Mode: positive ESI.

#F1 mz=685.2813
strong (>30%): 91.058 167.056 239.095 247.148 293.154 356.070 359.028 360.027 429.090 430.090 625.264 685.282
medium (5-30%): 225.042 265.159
Unassigned. tR 480 s.

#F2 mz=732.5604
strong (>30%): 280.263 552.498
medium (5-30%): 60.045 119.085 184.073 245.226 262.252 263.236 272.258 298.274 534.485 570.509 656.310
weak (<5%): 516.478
Ion C40H78NO10+, likely [M+H]+ of C40H77NO10; structure open. (p = 0.98). tR 469 s.
Annotated peaks: 60.045: C2H6NO+; 119.085: C9H11+; 184.073: C9H12O4+•; 245.226: C18H29+; 262.252: C18H32N+; 263.236: C18H31O+; 272.258: C16H34NO2+; 280.263: C18H34NO+; 298.274: C18H36NO2+; 552.498: C34H66NO4+; 570.509: C34H68NO5+

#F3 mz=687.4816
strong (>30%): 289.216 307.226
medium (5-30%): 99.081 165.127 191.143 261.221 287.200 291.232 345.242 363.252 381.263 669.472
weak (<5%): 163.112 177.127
Formula only (level 4): C41H66O8, [M+H]+. tR 475 s.
Annotated peaks: 99.081: C6H11O+; 163.112: C11H15O+; 165.127: C11H17O+; 177.127: C12H17O+; 191.143: C13H19O+; 261.221: C18H29O+; 287.200: C19H27O2+; 289.216: C19H29O2+; 291.232: C19H31O2+; 307.226: C19H31O3+; 345.242: C22H33O3+; 363.252: C22H35O4+; 381.263: C22H37O5+; 669.472: C41H65O7+ (loss of H2O)

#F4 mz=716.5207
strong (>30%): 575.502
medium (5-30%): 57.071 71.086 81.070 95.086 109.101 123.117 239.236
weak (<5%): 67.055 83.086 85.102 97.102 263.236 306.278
[M+H]+ of PE 34:2, C39H74NO8P (rule-based lipid annotation). Sum composition; the individual chains are not resolved. tR 487 s.
Annotated peaks: 57.071: C4H9+; 67.055: C5H7+; 71.086: C5H11+; 81.070: C6H9+; 83.086: C6H11+; 85.102: C6H13+; 95.086: C7H11+; 109.101: C8H13+; 123.117: C9H15+; 239.236: C16H31O+; 263.236: C18H31O+; 575.502: C37H67O4+

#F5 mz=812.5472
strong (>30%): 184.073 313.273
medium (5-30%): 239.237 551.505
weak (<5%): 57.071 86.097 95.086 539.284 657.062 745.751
No confident match or formula. tR 452 s.

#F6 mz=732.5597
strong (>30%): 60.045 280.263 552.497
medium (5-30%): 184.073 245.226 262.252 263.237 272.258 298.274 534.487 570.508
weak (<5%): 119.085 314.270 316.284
Ion C40H78NO10+, likely [M+H]+ of C40H77NO10; structure open. (p = 0.99). tR 470 s.
Annotated peaks: 60.045: C2H6NO+; 184.073: C9H12O4+•; 245.226: C18H29+; 262.252: C18H32N+; 263.237: C18H31O+; 272.258: C16H34NO2+; 280.263: C18H34NO+; 298.274: C18H36NO2+; 314.270: C18H36NO3+; 534.487: C34H64NO3+; 552.497: C34H66NO4+; 570.508: C34H68NO5+

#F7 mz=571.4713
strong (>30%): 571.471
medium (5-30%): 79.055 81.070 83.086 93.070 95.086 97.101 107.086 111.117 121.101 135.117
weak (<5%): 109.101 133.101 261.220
The ion is C37H63O4+. (p = 0.99). tR 448 s.
Annotated peaks: 79.055: C6H7+; 81.070: C6H9+; 83.086: C6H11+; 93.070: C7H9+; 95.086: C7H11+; 97.101: C7H13+; 107.086: C8H11+; 109.101: C8H13+; 111.117: C8H15+; 121.101: C9H13+; 133.101: C10H13+; 135.117: C10H15+; 261.220: C18H29O+; 571.471: C37H63O4+ precursor

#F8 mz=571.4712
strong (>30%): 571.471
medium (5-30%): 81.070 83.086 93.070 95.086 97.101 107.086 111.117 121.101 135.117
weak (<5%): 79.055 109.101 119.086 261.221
The ion is C37H63O4+. (p = 0.99). tR 454 s.
Annotated peaks: 79.055: C6H7+; 81.070: C6H9+; 83.086: C6H11+; 93.070: C7H9+; 95.086: C7H11+; 97.101: C7H13+; 107.086: C8H11+; 109.101: C8H13+; 111.117: C8H15+; 119.086: C9H11+; 121.101: C9H13+; 135.117: C10H15+; 261.221: C18H29O+; 571.471: C37H63O4+ precursor

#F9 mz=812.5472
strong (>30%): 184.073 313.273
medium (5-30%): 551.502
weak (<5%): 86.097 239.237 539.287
Unassigned. tR 449 s.

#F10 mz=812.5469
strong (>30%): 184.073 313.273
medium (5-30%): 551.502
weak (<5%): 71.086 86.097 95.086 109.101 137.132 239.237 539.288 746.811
No confident match or formula. tR 450 s.

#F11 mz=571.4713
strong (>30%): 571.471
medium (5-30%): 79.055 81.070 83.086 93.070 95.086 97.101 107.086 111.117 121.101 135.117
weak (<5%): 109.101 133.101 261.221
The ion is C37H63O4+. (p = 0.99). tR 452 s.
Annotated peaks: 79.055: C6H7+; 81.070: C6H9+; 83.086: C6H11+; 93.070: C7H9+; 95.086: C7H11+; 97.101: C7H13+; 107.086: C8H11+; 109.101: C8H13+; 111.117: C8H15+; 121.101: C9H13+; 133.101: C10H13+; 135.117: C10H15+; 261.221: C18H29O+; 571.471: C37H63O4+ precursor

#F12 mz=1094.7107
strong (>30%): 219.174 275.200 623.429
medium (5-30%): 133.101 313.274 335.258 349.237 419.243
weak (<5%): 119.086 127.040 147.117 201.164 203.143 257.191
Unassigned. tR 470 s.

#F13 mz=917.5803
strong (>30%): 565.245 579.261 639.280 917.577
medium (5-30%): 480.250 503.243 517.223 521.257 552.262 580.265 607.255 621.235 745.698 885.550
Unassigned. tR 481 s.

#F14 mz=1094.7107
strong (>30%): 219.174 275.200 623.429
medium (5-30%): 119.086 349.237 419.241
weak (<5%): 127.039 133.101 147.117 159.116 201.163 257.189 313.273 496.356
Unknown. tR 473 s.

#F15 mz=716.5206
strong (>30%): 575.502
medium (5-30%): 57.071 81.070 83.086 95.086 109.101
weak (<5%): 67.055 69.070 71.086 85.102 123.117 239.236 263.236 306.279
phosphatidylethanolamine; PE 34:2; C39H74NO8P; [M+H]+. tR 478 s.
Annotated peaks: 57.071: C4H9+; 67.055: C5H7+; 71.086: C5H11+; 81.070: C6H9+; 83.086: C6H11+; 85.102: C6H13+; 95.086: C7H11+; 109.101: C8H13+; 123.117: C9H15+; 239.236: C16H31O+; 575.502: C37H67O4+

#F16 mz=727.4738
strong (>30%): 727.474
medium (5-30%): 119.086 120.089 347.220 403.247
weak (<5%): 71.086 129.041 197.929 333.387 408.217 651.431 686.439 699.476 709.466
Not annotated. tR 478 s.

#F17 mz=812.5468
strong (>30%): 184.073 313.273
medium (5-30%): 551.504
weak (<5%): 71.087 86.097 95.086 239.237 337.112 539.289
Unassigned. tR 454 s.

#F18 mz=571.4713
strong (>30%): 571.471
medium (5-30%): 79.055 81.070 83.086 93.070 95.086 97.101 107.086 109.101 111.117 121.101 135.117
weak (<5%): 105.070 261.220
The ion is C37H63O4+. (p = 0.99). tR 451 s.
Annotated peaks: 79.055: C6H7+; 81.070: C6H9+; 83.086: C6H11+; 93.070: C7H9+; 95.086: C7H11+; 97.101: C7H13+; 105.070: C8H9+; 107.086: C8H11+; 109.101: C8H13+; 111.117: C8H15+; 121.101: C9H13+; 135.117: C10H15+; 261.220: C18H29O+; 571.471: C37H63O4+ precursor

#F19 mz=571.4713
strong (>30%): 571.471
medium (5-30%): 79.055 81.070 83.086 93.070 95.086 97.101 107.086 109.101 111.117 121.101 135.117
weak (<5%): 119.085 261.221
The ion is C37H63O4+. (p = 0.99). tR 450 s.
Annotated peaks: 79.055: C6H7+; 81.070: C6H9+; 83.086: C6H11+; 93.070: C7H9+; 95.086: C7H11+; 97.101: C7H13+; 107.086: C8H11+; 109.101: C8H13+; 111.117: C8H15+; 119.085: C9H11+; 121.101: C9H13+; 135.117: C10H15+; 261.221: C18H29O+; 571.471: C37H63O4+ precursor

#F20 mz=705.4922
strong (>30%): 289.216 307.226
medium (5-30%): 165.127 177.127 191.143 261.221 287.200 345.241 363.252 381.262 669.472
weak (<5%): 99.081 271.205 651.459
Ion C41H69O9+; neutral C41H68O9, RDBE 8; structure open. tR 476 s.
Annotated peaks: 99.081: C6H11O+; 165.127: C11H17O+; 177.127: C12H17O+; 191.143: C13H19O+; 261.221: C18H29O+; 271.205: C19H27O+; 287.200: C19H27O2+; 289.216: C19H29O2+; 307.226: C19H31O3+; 345.241: C22H33O3+; 363.252: C22H35O4+; 381.262: C22H37O5+; 651.459: C41H63O6+ (loss of 3 H2O); 669.472: C41H65O7+ (loss of 2 H2O)

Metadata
Organism: Euphorbia jansenvillensis
Instrument: Orbitrap Fusion
Study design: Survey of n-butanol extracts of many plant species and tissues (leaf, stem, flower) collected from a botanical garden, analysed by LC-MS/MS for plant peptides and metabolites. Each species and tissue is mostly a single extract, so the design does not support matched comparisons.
Material: stem
Setting: botanical garden, adult live plants
Study: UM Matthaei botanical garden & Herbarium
Tags: Plant peptides
